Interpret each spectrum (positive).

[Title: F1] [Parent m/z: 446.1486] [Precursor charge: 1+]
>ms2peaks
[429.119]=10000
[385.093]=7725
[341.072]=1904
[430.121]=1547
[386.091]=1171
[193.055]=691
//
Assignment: C22H24NO9+; most likely C22H20O9 as [M+NH4]+. No structure assigned. Class: Carboxylic acids and derivatives. (p = 0.92). RT = 141 s.
Annotated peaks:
  341.072 C14H15NO9+•
  385.093 C20H17O8+ (C2H7NO lost)
  429.119 C22H21O9+ (NH3 lost)
Chance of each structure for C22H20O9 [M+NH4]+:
  O=C1OCCOCCOC(=O)c2ccc(cc2)C(=O)OCCOC(=O)c2ccc1cc2: 0.44
  O=C1OCCOCCOC(=O)c2cccc(c2)C(=O)OCCOC(=O)c2cccc1c2: 0.25
  other: 0.31

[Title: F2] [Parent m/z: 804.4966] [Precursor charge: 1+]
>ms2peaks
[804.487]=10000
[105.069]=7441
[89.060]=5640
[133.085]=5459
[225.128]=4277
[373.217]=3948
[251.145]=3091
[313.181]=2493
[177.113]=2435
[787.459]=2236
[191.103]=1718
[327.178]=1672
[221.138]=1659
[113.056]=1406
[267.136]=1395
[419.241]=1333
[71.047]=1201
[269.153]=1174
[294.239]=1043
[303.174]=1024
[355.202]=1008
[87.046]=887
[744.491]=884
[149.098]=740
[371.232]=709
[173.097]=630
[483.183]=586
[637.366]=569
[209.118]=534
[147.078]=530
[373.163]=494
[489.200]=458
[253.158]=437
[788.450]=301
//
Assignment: The ion is C44H70NO12+. (p = 0.91). RT = 183 s.
Annotated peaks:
  105.069 C8H9+
  173.097 C12H13O+
  209.118 C12H17O3+
  225.128 C16H17O+
  253.158 C18H21O+
  269.153 C18H21O2+
  303.174 C22H23O+
  313.181 C20H25O3+
  327.178 C17H27O6+
  373.163 C21H25O6+
  373.217 C26H29O2+
  419.241 C24H35O6+
  483.183 C23H31O11+
  787.459 C44H67O12+ (NH3 lost)
  804.487 C44H70NO12+ precursor

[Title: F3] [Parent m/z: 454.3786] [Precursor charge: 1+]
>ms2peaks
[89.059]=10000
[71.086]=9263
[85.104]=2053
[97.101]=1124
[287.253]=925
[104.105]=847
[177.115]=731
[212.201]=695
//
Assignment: C23H52NO7+; most likely C23H48O7 as [M+NH4]+. No structure assigned. Class: Organooxygen compounds. (p = 0.94). RT = 200 s.
Annotated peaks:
  71.086 C5H11+
  89.059 C4H9O2+
  97.101 C7H13+
  212.201 C13H26NO+
Chance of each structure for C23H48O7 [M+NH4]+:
  CCCCCCCCCCCOCCOCCOCCOCCOCCOCCO: 0.20
  other: 0.80

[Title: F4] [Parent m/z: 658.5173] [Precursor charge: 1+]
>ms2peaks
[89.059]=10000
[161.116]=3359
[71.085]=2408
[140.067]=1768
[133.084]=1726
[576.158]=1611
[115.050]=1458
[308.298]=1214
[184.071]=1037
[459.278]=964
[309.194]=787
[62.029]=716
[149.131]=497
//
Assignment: C33H72NO11+; most likely C33H68O11 as [M+NH4]+. No structure assigned. Class: Organooxygen compounds. (p = 0.97). RT = 252 s.
Annotated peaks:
  71.085 C5H11+
  89.059 C4H9O2+
  161.116 C8H17O3+
  459.278 C20H43O11+
Chance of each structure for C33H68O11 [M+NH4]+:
  C13-Alcohol-10-ethoxylate, CCCCCCCCCCCCCOCCOCCOCCOCCOCCOCCOCCOCCOCCOCCO: 0.44
  CCCCCCCCOCCOCCOCCOCCOCCOCCOCCOCCOCCOCCOCCCCC: 0.09
  CCCCCCCCCCCCOCCOCCCOCCOCCOCCOCCOCCOCCOCCOCCO: 0.05
  other: 0.42

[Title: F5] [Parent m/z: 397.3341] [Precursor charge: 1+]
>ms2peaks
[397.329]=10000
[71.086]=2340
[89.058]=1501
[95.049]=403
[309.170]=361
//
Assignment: The ion is C24H45O4+. (p = 0.91). RT = 279 s.
Annotated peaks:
  71.086 C5H11+
  95.049 C6H7O+
  397.329 C24H45O4+ precursor

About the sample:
Instrument: 6560 Q-TOF LC/MS
Preparation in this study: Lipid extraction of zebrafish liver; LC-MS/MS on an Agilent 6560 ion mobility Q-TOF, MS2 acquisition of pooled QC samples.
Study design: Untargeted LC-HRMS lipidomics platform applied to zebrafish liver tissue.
Run details: run type: pooled QC
Title: Lipidomics of zebrafish liver tissues
